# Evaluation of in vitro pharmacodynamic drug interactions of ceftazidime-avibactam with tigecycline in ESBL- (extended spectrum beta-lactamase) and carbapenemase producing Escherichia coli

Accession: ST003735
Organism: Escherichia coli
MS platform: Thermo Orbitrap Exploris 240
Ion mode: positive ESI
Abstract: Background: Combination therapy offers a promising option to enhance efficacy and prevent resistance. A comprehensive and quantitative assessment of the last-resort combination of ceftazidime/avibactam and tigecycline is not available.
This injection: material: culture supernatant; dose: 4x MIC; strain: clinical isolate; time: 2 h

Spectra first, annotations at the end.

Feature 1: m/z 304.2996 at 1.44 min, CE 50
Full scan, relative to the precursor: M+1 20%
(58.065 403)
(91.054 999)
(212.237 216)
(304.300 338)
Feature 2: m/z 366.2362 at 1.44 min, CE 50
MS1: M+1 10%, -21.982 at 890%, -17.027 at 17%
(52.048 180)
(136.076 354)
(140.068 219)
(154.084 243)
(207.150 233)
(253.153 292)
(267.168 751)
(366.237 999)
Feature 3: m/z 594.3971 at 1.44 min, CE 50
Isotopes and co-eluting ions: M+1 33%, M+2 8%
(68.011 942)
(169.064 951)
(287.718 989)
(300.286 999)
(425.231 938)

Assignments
1 (304.2996): Benzododecinium, CCCCCCCCCCCC[N+](C)(C)Cc1ccccc1 or a close isomer (C21H38N, [M]+). Class: Benzene and substituted derivatives.
Assigned peaks: m/z 58.065 C3H8N+; m/z 91.054 C7H7+; m/z 212.237 C14H30N+; m/z 304.300 C21H38N+ precursor
Structure candidates for C21H38N [M]+, most likely first: Benzododecinium, CCCCCCCCCCCC[N+](C)(C)Cc1ccccc1: 0.97; not listed: 0.03
2 (366.2362): Likely formula C17H33N3O4 ([M+Na]+, ion C17H33N3NaO4+).
Assigned peaks: m/z 136.076 C8H10NO+; m/z 140.068 C5H11NNaO2+; m/z 154.084 C6H13NNaO2+; m/z 267.168 C12H24N2NaO3+; m/z 366.237 C17H33N3NaO4+ precursor
3 (594.3971): Unassigned.
